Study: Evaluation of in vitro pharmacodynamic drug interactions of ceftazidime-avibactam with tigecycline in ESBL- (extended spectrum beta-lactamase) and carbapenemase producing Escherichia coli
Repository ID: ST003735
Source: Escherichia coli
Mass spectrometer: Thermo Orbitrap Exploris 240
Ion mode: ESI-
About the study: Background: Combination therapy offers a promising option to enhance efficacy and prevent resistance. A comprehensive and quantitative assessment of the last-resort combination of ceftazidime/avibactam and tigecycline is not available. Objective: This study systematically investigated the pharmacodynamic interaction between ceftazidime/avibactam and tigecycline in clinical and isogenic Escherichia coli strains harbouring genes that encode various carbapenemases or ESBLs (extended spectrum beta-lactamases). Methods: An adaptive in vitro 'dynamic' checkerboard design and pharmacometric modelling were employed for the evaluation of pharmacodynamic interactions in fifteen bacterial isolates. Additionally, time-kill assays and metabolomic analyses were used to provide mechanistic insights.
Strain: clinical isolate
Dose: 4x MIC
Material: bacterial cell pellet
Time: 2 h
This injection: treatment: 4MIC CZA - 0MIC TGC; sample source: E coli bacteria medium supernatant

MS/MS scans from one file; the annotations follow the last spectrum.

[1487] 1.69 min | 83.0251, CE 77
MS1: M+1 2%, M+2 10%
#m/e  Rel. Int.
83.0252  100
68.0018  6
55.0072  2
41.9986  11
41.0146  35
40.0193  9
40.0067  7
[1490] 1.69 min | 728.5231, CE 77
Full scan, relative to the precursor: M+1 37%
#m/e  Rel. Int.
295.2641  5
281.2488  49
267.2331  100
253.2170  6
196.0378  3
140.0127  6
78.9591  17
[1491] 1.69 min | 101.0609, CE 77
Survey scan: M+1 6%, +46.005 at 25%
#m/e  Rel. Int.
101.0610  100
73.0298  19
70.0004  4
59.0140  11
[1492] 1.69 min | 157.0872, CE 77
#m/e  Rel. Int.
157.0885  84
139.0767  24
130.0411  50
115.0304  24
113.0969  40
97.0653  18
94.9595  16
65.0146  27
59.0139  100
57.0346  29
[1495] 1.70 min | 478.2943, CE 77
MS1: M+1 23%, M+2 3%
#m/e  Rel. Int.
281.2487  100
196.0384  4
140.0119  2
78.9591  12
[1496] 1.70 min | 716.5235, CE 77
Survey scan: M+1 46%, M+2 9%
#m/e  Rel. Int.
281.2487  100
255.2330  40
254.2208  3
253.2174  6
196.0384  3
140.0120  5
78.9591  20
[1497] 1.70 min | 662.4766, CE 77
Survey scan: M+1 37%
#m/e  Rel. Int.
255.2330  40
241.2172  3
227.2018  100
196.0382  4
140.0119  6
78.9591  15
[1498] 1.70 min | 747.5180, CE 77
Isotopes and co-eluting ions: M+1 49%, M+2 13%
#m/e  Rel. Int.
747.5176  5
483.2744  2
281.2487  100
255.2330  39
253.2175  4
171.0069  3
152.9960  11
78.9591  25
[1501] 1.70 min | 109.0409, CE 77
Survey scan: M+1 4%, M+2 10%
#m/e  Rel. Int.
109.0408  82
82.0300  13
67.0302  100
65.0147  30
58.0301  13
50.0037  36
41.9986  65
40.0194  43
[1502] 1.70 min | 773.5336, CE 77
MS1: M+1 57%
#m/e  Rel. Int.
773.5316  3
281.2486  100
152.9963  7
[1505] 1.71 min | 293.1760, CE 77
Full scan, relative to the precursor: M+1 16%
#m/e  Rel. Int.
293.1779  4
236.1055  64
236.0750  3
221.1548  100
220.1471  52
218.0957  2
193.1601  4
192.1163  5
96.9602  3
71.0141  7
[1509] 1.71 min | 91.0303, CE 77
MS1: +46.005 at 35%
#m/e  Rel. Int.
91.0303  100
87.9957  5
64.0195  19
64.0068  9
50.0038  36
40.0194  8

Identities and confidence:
1487 (83.0251): The ion is C3H3N2O-.
Peaks:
- m/z 40.0193 C2H2N- (loss of HNCO)
- m/z 41.9986 CNO- (loss of C2H3N)
- m/z 68.0018 C2N2O-•
- m/z 83.0252 C3H3N2O- precursor
1490 (728.5231): Level 3: PE 17:1_18:1 | C40H76NO8P | [M-H]-. Double-bond positions are not determined.
Peaks:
- m/z 78.9591 O3P-
- m/z 140.0127 C2H7NO4P-
- m/z 253.2170 C16H29O2-
- m/z 267.2331 C17H31O2-
- m/z 281.2488 C18H33O2-
- m/z 295.2641 C19H35O2-
1491 (101.0609): Ion C5H9O2-, likely [M-H]- of C5H10O2; structure open.
Candidates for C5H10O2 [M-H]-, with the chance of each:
- Ethyl propionate, CCOC(=O)CC: 16%
- Pivalic acid, CC(C)(C)C(=O)O: 7%
- isovalerate, CC(C)CC(=O)O: 7%
- 2-methylbutanoate, CCC(C)C(=O)O: 7%
- not listed: 63%
Peaks:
- m/z 59.0140 C2H3O2- (loss of C3H6)
- m/z 73.0298 C3H5O2- (loss of C2H4)
- m/z 101.0610 C5H9O2- precursor
1492 (157.0872): The ion is C8H13O3-. (p = 1.00).
Peaks:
- m/z 57.0346 C3H5O-
- m/z 59.0139 C2H3O2- (loss of C6H10O)
- m/z 97.0653 C6H9O- (loss of C2H4O2)
- m/z 113.0969 C7H13O- (loss of CO2)
- m/z 139.0767 C8H11O2- (loss of H2O)
- m/z 157.0885 C8H13O3- precursor
1495 (478.2943): Fragments are those of a lysophosphatidylethanolamine. Mass fits LPE 18:1, C23H46NO7P, as [M-H]-. Double-bond position and branching are not determined.
Peaks:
- m/z 78.9591 O3P-
- m/z 196.0384 C5H11NO5P-
- m/z 281.2487 C18H33O2-
1496 (716.5235): Head-group and chain ions give phosphatidylethanolamine: PE 16:0_18:1, C39H76NO8P, [M-H]-. Double-bond positions are not determined.
Peaks:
- m/z 78.9591 O3P-
- m/z 140.0120 C2H7NO4P-
- m/z 253.2174 C16H29O2-
- m/z 255.2330 C16H31O2-
- m/z 281.2487 C18H33O2-
1497 (662.4766): Level 3: PE 14:0_16:0 | C35H70NO8P | [M-H]-.
Peaks:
- m/z 78.9591 O3P-
- m/z 140.0119 C2H7NO4P-
- m/z 227.2018 C14H27O2-
- m/z 255.2330 C16H31O2-
1498 (747.5180): Fragments are those of a phosphatidylglycerol (or its isomer BMP). Mass fits PG 16:0_18:1, C40H77O10P, as [M-H]-.
Peaks:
- m/z 78.9591 O3P-
- m/z 152.9960 C3H6O5P-
- m/z 255.2330 C16H31O2-
- m/z 281.2487 C18H33O2-
- m/z 747.5176 C40H76O10P- precursor
1501 (109.0409): Ion C5H5N2O-, likely [M-H]- of C5H6N2O; structure open.
Candidates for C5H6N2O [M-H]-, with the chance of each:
- N-[(Z)-2-cyanoethenyl]acetamide, CC(=O)NC=CC#N: 31%
- N-(1-cyanoethenyl)acetamide, C=C(C#N)NC(C)=O: 8%
- not listed: 61%
Peaks:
- m/z 40.0194 C2H2N- (loss of C3H3NO)
- m/z 41.9986 CNO- (loss of C4H5N)
- m/z 50.0037 C3N- (loss of C2H5NO)
- m/z 65.0147 C3HN2- (loss of C2H4O)
- m/z 67.0302 C3H3N2- (loss of C2H2O)
- m/z 82.0300 C4H4NO- (loss of HCN)
- m/z 109.0408 C5H5N2O- precursor
1502 (773.5336): Level 3: PG 18:1_18:1 | C42H79O10P | [M-H]-. Double-bond positions are not determined.
Peaks:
- m/z 152.9963 C3H6O5P-
- m/z 281.2486 C18H33O2-
- m/z 773.5316 C42H78O10P- precursor
1505 (293.1760): Not annotated.
1509 (91.0303): The ion is C5H3N2-.
Peaks:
- m/z 50.0038 C3N- (loss of C2H3N)
- m/z 64.0068 C3N2-•
- m/z 64.0195 C4H2N- (loss of HCN)
- m/z 91.0303 C5H3N2- precursor
